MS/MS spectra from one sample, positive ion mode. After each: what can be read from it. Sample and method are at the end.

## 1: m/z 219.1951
MAJOR	57.071 [C4H9+], 71.087 [C5H11+], 89.061, 107.071 [C4H11O3+], 121.029, 203.143, 205.159
MINOR	90.064, 101.060 [C5H9O2+], 119.086, 121.065, 153.937, 154.936, 206.163
-> C12H27O3+; most likely C12H26O3 as [M+H]+. No structure assigned. Likely class: Organooxygen compounds. Confidence 0.97. Elutes at 11.1 min.

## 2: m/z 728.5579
MAJOR	81.071 [C6H9+], 83.087 [C6H11+], 85.102 [C6H13+], 89.061, 95.087 [C7H11+], 97.102 [C7H13+], 339.289 [C21H39O3+], 340.293
MINOR	69.071 [C5H9+], 71.087 [C5H11+], 109.102 [C8H13+], 322.213, 337.274 [C21H37O3+], 390.280
-> Ion formula C41H79NO7P+; adduct and structure open. Likely class: Glycerophospholipids. Confidence 1.00. Elutes at 11.6 min.

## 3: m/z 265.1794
MAJOR	57.071 [C4H9+], 209.117 [C12H17O3+ (loss of C4H8)], 265.180 [C16H25O3+ precursor]
MINOR	71.087, 87.045 [C4H7O2+], 95.086 [C7H11+], 98.985, 109.102 [C8H13+], 135.045 [C8H7O2+], 163.112, 191.107 [C12H15O2+ (loss of C4H10O)], 193.087 [C11H13O3+ (loss of C5H12)], 210.121, 219.175 [C15H23O+ (loss of CH2O2)]
-> C16H25O3+; most likely C16H24O3 as [M+H]+. No structure assigned. Confidence 0.92. Elutes at 11.7 min.
Structure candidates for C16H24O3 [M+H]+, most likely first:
2-(3,5-ditert-butyl-4-hydroxyphenyl)acetic acid, CC(C)(C)c1cc(CC(=O)O)cc(C(C)(C)C)c1O (16%)
1-(3,5-ditert-butyl-4-hydroxyphenyl)-2-hydroxyethanone, CC(C)(C)c1cc(C(=O)CO)cc(C(C)(C)C)c1O (in silico) (3%)
something else (81%)

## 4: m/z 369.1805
MAJOR	84.082 [C5H10N+], 100.113 [C6H14N+], 130.087 [C6H12NO2+], 179.086 [C14H11+], 180.089
MINOR	73.029, 83.086 [C6H11+], 89.061, 95.087, 109.102, 133.086, 147.115, 161.132 [C12H17+], 369.184 [C21H25N2O4+ precursor]
-> C21H25N2O4+; most likely C21H24N2O4 as [M+H]+. No structure assigned. Likely class: Fluorenes. Confidence 0.94. Elutes at 11.8 min.
Structure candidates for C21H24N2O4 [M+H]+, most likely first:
Fmoc-Lys-OH, NCCCCC(NC(=O)OCC1c2ccccc2-c2ccccc21)C(=O)O (36%)
NC(CCCCNC(=O)OCC1c2ccccc2-c2ccccc21)C(=O)O (15%)
something else (49%)

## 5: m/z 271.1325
MAJOR	253.122 [C17H17O2+ (loss of H2O)], 271.133 [C17H19O3+ precursor]
MINOR	73.066 [C4H9O+], 83.086 [C6H11+], 101.024 [C4H5O3+], 101.061 [C5H9O2+], 111.045 [C6H7O2+], 129.055 [C6H9O3+], 171.066, 195.138, 213.128 [C15H17O+ (loss of C2H2O2)], 225.127 [C16H17O+ (loss of CH2O2)], 229.086 [C14H13O3+ (loss of C3H6)], 254.126
-> Precursor ion composition C17H19O3+; no structure assigned. Elutes at 11.9 min.

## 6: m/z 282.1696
MAJOR	57.071 [C4H9+], 73.030 [C3H5O2+], 81.071 [C6H9+], 83.086 [C6H11+], 89.060, 95.086 [C7H11+], 97.102 [C7H13+], 109.102 [C8H13+], 123.117 [C9H15+], 133.086, 177.055, 193.086 [C11H13O3+ (loss of C4H11NO)], 209.081 [C11H13O4+ (loss of C4H11N)], 211.097 [C11H15O4+ (loss of C4H9N)]
-> C15H24NO4+; most likely C15H20O4 as [M+NH4]+. No structure assigned. Confidence 0.98. Elutes at 12.1 min.

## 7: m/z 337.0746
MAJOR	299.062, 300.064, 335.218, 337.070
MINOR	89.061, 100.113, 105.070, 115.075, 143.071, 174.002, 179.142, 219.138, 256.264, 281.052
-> No confident match or formula. Elutes at 12.3 min.

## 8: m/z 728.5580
MAJOR	57.071 [C4H9+], 69.071 [C5H9+], 71.086 [C5H11+], 81.071 [C6H9+], 83.086 [C6H11+], 89.061, 95.086 [C7H11+], 97.102 [C7H13+], 109.102 [C8H13+], 339.290 [C21H39O3+], 340.292
MINOR	121.102 [C9H13+], 135.117 [C10H15+], 292.301 [C20H38N+]
-> Ion formula C41H79NO7P+; adduct and structure open. Likely class: Glycerophospholipids. Confidence 1.00. Elutes at 12.4 min.

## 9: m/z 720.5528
MAJOR	57.071 [C4H9+], 69.071 [C5H9+], 71.087 [C5H11+], 81.071 [C6H9+], 83.086 [C6H11+], 85.102 [C6H13+], 95.086 [C7H11+], 97.102 [C7H13+], 109.102 [C8H13+], 123.117 [C9H15+], 239.237 [C16H31O+], 579.535 [C37H71O4+], 580.538
MINOR	341.305 [C21H41O3+]
-> Ion formula C39H79NO8P+; adduct and structure open. Likely class: Glycerophospholipids. Confidence 1.00. Elutes at 12.5 min.

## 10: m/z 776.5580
MAJOR	67.055 [C5H7+], 69.071 [C5H9+], 79.055 [C6H7+], 81.071 [C6H9+], 91.055 [C7H7+], 93.071 [C7H9+], 95.086 [C7H11+], 109.102 [C8H13+], 119.086 [C9H11+], 121.102 [C9H13+], 133.102 [C10H13+], 184.074 [C5H15NO4P+], 385.275 [C25H37O3+], 392.292 [C20H43NO4P+]
-> Ion formula C45H79NO7P+; adduct and structure open. Likely class: Glycerophospholipids. Confidence 0.99. Elutes at 12.6 min.

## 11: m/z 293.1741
MAJOR	57.071 [C4H9+], 71.087 [C5H11+], 87.009 [C3H3O3+], 89.061, 191.107 [C12H15O2+], 209.117 [C12H17O3+ (loss of C5H8O)], 219.175 [C15H23O+ (loss of C2H2O3)], 220.178, 237.112 [C13H17O4+ (loss of C4H8)], 265.180 [C16H25O3+ (loss of CO)], 293.176 [C17H25O4+ precursor]
MINOR	151.097 [C6H15O4+], 163.112 [C11H15O+], 238.117
-> C17H25O4+; most likely C17H24O4 as [M+H]+. No structure assigned. Confidence 0.97. Elutes at 12.7 min.

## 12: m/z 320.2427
MAJOR	69.071 [C5H9+], 111.117 [C8H15+], 199.170 [C12H23O2+]
MINOR	71.050, 105.070, 112.121, 115.076, 143.070 [C7H11O3+]
-> Ion formula C16H34NO5+; adduct and structure open. Confidence 0.99. Elutes at 12.8 min.

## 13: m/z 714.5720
MAJOR	57.071 [C4H9+], 59.050 [C3H7O+], 69.071 [C5H9+], 71.087 [C5H11+], 73.066 [C4H9O+], 83.086 [C6H11+], 85.102 [C6H13+], 87.045 [C4H7O2+], 89.061, 133.086, 575.501
MINOR	97.102 [C7H13+], 177.113, 339.290 [C21H39O3+]
-> C37H80NO11+; most likely C37H76O11 as [M+NH4]+. No structure assigned. Likely class: Organooxygen compounds. Confidence 0.95. Elutes at 12.9 min.
Structure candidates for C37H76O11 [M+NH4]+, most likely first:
CCCCCCCCCCCCCCCCCOCCOCCOCCOCCOCCOCCOCCOCCOCCOCCO (10%)
something else (90%)

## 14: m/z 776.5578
MAJOR	67.055 [C5H7+], 69.071 [C5H9+], 71.086 [C5H11+], 79.055 [C6H7+], 81.071 [C6H9+], 91.055 [C7H7+], 93.071 [C7H9+], 95.086 [C7H11+], 105.071 [C8H9+], 121.102 [C9H13+], 184.074 [C5H15NO4P+], 294.315, 385.272 [C18H42O6P+], 392.291 [C24H40O4+•]
-> Ion formula C45H79NO7P+; adduct and structure open. Likely class: Glycerophospholipids. Confidence 1.00. Elutes at 12.9 min.

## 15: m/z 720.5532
MAJOR	57.071 [C4H9+], 69.071 [C5H9+], 71.087 [C5H11+], 81.071 [C6H9+], 83.086 [C6H11+], 85.102 [C6H13+], 95.086 [C7H11+], 97.102 [C7H13+], 109.102 [C8H13+], 123.118 [C9H15+], 239.237 [C16H31O+], 579.534 [C37H71O4+], 580.538
MINOR	282.279 [C18H36NO+]
-> Ion formula C39H79NO8P+; adduct and structure open. Likely class: Glycerophospholipids. Confidence 1.00. Elutes at 13.1 min.

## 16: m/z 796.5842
MAJOR	57.071 [C4H9+], 67.055 [C5H7+], 71.087 [C5H11+], 81.071 [C6H9+], 83.086 [C6H11+], 85.102 [C6H13+], 91.055 [C7H7+], 93.071 [C7H9+], 95.086 [C7H11+], 109.102 [C8H13+], 119.086 [C9H11+], 655.565 [C43H75O4+], 656.571, 657.585 [C43H77O4+]
-> Ion formula C45H83NO8P+; adduct and structure open. Likely class: Glycerophospholipids. Confidence 1.00. Elutes at 13.1 min.

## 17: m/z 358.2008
MAJOR	100.113, 131.050 [C9H7O+], 145.065 [C10H9O+], 145.101 [C11H13+], 147.081 [C10H11O+], 158.073 [C11H10O+•], 163.075 [C10H11O2+], 173.096 [C12H13O+], 191.107 [C12H15O2+], 192.111, 283.264, 356.352
MINOR	89.060, 161.096 [C11H13O+]
-> Ion formula C21H28NO4+; adduct and structure open. Confidence 0.99. Elutes at 13.3 min.

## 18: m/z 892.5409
MAJOR	87.045 [C4H7O2+], 89.061, 105.071 [C8H9+], 133.087, 147.081 [C10H11O+], 225.127 [C16H17O+], 264.268
MINOR	106.074, 121.065 [C8H9O+], 131.086 [C10H11+], 149.097 [C10H13O+], 184.073, 422.818, 701.208
-> C48H78NO14+; most likely C48H74O14 as [M+NH4]+. No structure assigned. Likely class: Benzene and substituted derivatives. Confidence 0.93. Elutes at 13.5 min.
Structure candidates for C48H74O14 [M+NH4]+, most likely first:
CC(c1ccccc1)c1ccc(OCCOCCOCCOCCOCCOCCOCCOCCOCCOCCOCCOCCOCCO)c(C(C)c2ccccc2)c1 (30%)
something else (70%)

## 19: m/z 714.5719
MAJOR	57.071 [C4H9+], 59.050 [C3H7O+], 69.071 [C5H9+], 71.087 [C5H11+], 73.066 [C4H9O+], 83.086 [C6H11+], 85.102 [C6H13+], 87.045 [C4H7O2+], 89.061, 117.091 [C6H13O2+], 133.086, 339.290 [C21H39O3+]
MINOR	95.086 [C7H11+], 575.501
-> C37H80NO11+; most likely C37H76O11 as [M+NH4]+. No structure assigned. Likely class: Organooxygen compounds. Confidence 0.94. Elutes at 13.5 min.
Structure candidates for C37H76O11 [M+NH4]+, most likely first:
CCCCCCCCCCCCCCCCCOCCOCCOCCOCCOCCOCCOCCOCCOCCOCCO (10%)
something else (90%)

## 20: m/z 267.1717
MAJOR	98.985 [H4O4P+], 136.062, 227.139
MINOR	57.071 [C4H9+], 69.071, 73.029, 83.086, 86.097, 87.045, 109.101, 116.995, 139.076, 155.047 [C4H12O4P+], 193.087
-> C12H28O4P+; most likely C12H27O4P as [M+H]+. No structure assigned. Likely class: Organic phosphoric acids and derivatives. Confidence 0.90. Elutes at 13.6 min.
Structure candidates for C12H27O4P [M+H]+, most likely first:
Tributyl phosphate, CCCCOP(=O)(OCCCC)OCCCC (30%)
Triisobutyl phosphate, CC(C)COP(=O)(OCC(C)C)OCC(C)C (5%)
something else (65%)

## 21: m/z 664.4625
MAJOR	57.071 [C4H9+], 73.029 [C3H5O2+], 87.045 [C4H7O2+], 89.061 [C4H9O2+], 121.065 [C8H9O+], 133.086 [C6H13O3+], 165.091 [C10H13O2+], 177.112 [C8H17O4+], 233.190 [C16H25O+], 277.216 [C18H29O2+]
MINOR	59.050, 147.080 [C10H11O+], 184.074, 234.192
-> C34H66NO11+; most likely C34H62O11 as [M+NH4]+. No structure assigned. Confidence 0.96. Elutes at 13.6 min.
Structure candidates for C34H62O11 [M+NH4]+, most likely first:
Oxtoxynol-10, CC(C)(C)CC(C)(C)c1ccc(OCCOCCOCCOCCOCCOCCOCCOCCOCCOCCO)cc1 (48%)
CCCCCCCCc1ccc(OCCOCCOCCOCCOCCOCCOCCOCCOCCOCCO)cc1 (10%)
something else (42%)

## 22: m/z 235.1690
MAJOR	57.071 [C4H9+], 73.029 [C3H5O2+], 179.107 [C11H15O2+ (loss of C4H8)], 188.092, 235.169 [C15H23O2+ precursor]
MINOR	83.087 [C6H11+], 105.034 [C7H5O+], 105.070 [C8H9+], 121.101 [C9H13+], 129.055, 145.050, 180.110, 181.123 [C11H17O2+ (loss of C4H6)], 195.175
-> Ion formula C15H23O2+; adduct and structure open. Confidence 1.00. Elutes at 13.7 min.
Structure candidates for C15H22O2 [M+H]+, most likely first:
3,5-Ditert-butyl-4-hydroxybenzaldehyde, CC(C)(C)c1cc(C=O)cc(C(C)(C)C)c1O (7%)
3,5-Di-tert-butylsalicylaldehyde, CC(C)(C)c1cc(C=O)c(O)c(C(C)(C)C)c1 (4%)
something else (89%)

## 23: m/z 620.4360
MAJOR	57.071 [C4H9+], 87.045 [C4H7O2+], 89.061 [C4H9O2+], 121.065 [C8H9O+], 133.086 [C6H13O3+], 165.091 [C10H13O2+], 177.113 [C8H17O4+], 233.190 [C16H25O+], 277.216 [C18H29O2+]
MINOR	73.029 [C3H5O2+], 147.080 [C10H11O+], 209.117 [C12H17O3+], 234.193, 278.220
-> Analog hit: Nonoxynol-9 | CCCCCCCCCc1ccc(OCCOCCOCCOCCOCCOCCOCCOCCOCCO)cc1 | [M+NH4]+ | delta -14.0157 | -CH2. Likely C32H58O10, observed as [M+NH4]+. Reads as one CH2 fewer (demethylated form or lower homolog). The formula is firmer than the structure. Elutes at 13.7 min.

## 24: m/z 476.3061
MAJOR	87.045 [C4H7O2+], 89.061 [C4H9O2+], 100.113, 105.071 [C8H9+], 133.086 [C6H13O3+], 177.113 [C8H17O4+], 376.260, 377.263
MINOR	71.087 [C5H11+], 83.086 [C6H11+], 101.116, 134.090, 307.110, 363.171
-> Ion formula C20H46NO11+; adduct and structure open. Likely class: Organooxygen compounds. Confidence 0.91. Elutes at 13.7 min.

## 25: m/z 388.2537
MAJOR	89.061 [C4H9O2+], 100.113, 133.086 [C6H13O3+], 177.112 [C8H17O4+]
MINOR	69.071, 73.029, 87.045 [C4H7O2+], 93.071, 107.087, 109.102
-> Octaethylene glycol, OCCOCCOCCOCCOCCOCCOCCOCCO or a close isomer (C16H34O9, [M+NH4]+). Likely class: Organooxygen compounds. Confidence 0.91. Elutes at 13.8 min.
Structure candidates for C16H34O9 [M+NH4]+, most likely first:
Octaethylene glycol, OCCOCCOCCOCCOCCOCCOCCOCCO (45%)
something else (55%)

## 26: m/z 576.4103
MAJOR	57.071 [C4H9+], 73.030 [C3H5O2+], 87.045 [C4H7O2+], 89.061 [C4H9O2+], 121.065 [C8H9O+], 133.087 [C6H13O3+], 165.091 [C10H13O2+], 177.113 [C8H17O4+], 233.190 [C16H25O+], 277.216 [C18H29O2+]
MINOR	100.113, 147.081, 209.119 [C12H17O3+], 278.220
-> Ion formula C30H58NO9+; adduct and structure open. Likely class: Benzene and substituted derivatives. Confidence 0.99. Elutes at 13.8 min.

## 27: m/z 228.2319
MAJOR	60.046 [C2H6NO+], 86.097 [C5H12N+]
MINOR	57.071 [C4H9+], 71.087 [C5H11+], 85.102, 86.061 [C4H8NO+], 119.976, 162.967, 163.941, 163.964, 181.134, 181.951, 186.222, 228.233 [C14H30NO+ precursor]
-> C14H30NO+; most likely C14H29NO as [M+H]+. No structure assigned. Confidence 0.96. Elutes at 13.9 min.

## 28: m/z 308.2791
MAJOR	57.071 [C4H9+], 59.050 [C3H7O+], 71.087 [C5H11+], 85.102 [C6H13+], 89.061, 133.087, 151.097 [C6H15O4+]
MINOR	69.071 [C5H9+], 81.071 [C6H9+], 83.086 [C6H11+], 95.086 [C7H11+], 105.070 [C8H9+], 107.071 [C4H11O3+], 109.102 [C8H13+]
-> C16H38NO4+; most likely C16H34O4 as [M+NH4]+. No structure assigned. Likely class: Organooxygen compounds. Confidence 0.95. Elutes at 14.1 min.
Structure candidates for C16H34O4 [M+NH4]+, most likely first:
2-[2-(2-decoxyethoxy)ethoxy]ethanol, CCCCCCCCCCOCCOCCOCCO (49%)
2-[2-[2-(8-methylnonoxy)ethoxy]ethoxy]ethanol, CC(C)CCCCCCCOCCOCCOCCO (14%)
2-[2-[2-(3-methylnonoxy)ethoxy]ethoxy]ethanol, CCCCCCC(C)CCOCCOCCOCCO (6%)
2-[2-[2-(7-methylnonoxy)ethoxy]ethoxy]ethanol, CCC(C)CCCCCCOCCOCCOCCO (4%)
something else (27%)

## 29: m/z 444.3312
MAJOR	57.071 [C4H9+], 73.029 [C3H5O2+], 89.061, 100.113, 121.065 [C8H9O+], 133.086, 165.091 [C10H13O2+], 177.112, 209.118 [C12H17O3+], 233.190 [C16H25O+], 277.216, 315.180 [C16H27O6+], 405.056
MINOR	87.045 [C4H7O2+]
-> Ion formula C24H46NO6+; adduct and structure open. Likely class: Benzene and substituted derivatives. Confidence 1.00. Elutes at 14.1 min.

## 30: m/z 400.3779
MAJOR	89.061, 100.113 [C6H14N+], 133.086, 311.295 [C20H39O2+ (loss of C4H11NO)], 312.298, 400.378 [C24H50NO3+ precursor]
MINOR	57.071 [C4H9+], 73.029 [C3H5O2+], 83.086 [C6H11+], 87.045 [C4H7O2+], 184.074, 264.269, 283.262
-> Ion formula C24H50NO3+; adduct and structure open. Confidence 0.98. Elutes at 14.1 min.
Structure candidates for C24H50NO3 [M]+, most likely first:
2-hydroxyethyl-dimethyl-(2-octadecanoyloxyethyl)azanium, CCCCCCCCCCCCCCCCCC(=O)OCC[N+](C)(C)CCO (42%)
something else (58%)

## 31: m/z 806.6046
MAJOR	57.071 [C4H9+], 67.055 [C5H7+], 69.071 [C5H9+], 71.087 [C5H11+], 79.055 [C6H7+], 81.071 [C6H9+], 83.086 [C6H11+], 85.102 [C6H13+], 91.055 [C7H7+], 93.071 [C7H9+], 95.086 [C7H11+], 107.086 [C8H11+], 184.073 [C5H15NO4P+], 415.322 [C27H43O3+]
-> Ion formula probably C47H85NO7P+. Another ion of the same compound would help confirm this. Confidence 0.87. Elutes at 14.1 min.

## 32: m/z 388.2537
MAJOR	87.045 [C4H7O2+], 89.061 [C4H9O2+], 100.113, 133.087 [C6H13O3+], 177.113 [C8H17O4+]
MINOR	69.071 [C5H9+], 81.071, 90.064, 97.102, 107.087, 134.091, 245.227, 297.278, 371.232
-> Ion formula C16H38NO9+; adduct and structure open. Likely class: Organooxygen compounds. Confidence 1.00. Elutes at 14.1 min.

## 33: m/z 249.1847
MAJOR	57.071 [C4H9+], 59.050 [C3H7O+], 121.029 [C7H5O2+], 131.070, 159.065, 193.123 [C12H17O2+ (loss of C4H8)], 249.185 [C16H25O2+ precursor]
MINOR	71.086 [C5H11+], 85.102 [C6H13+], 87.045 [C4H7O2+], 89.061, 105.070 [C8H9+], 194.127, 233.081
-> Ion formula C16H25O2+; adduct and structure open. Confidence 0.96. Elutes at 14.2 min.
Structure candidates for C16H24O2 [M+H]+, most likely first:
3',5'-Bis(tert-butyl)-4'-hydroxyacetophenone, CC(=O)c1cc(C(C)(C)C)c(O)c(C(C)(C)C)c1 (20%)
something else (80%)

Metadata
Instrument: Q Exactive
Sample metadata: run type: blank
Dataset: Fusarium
Tags: Co-Culture 10% ICI 100% ICI
Accession: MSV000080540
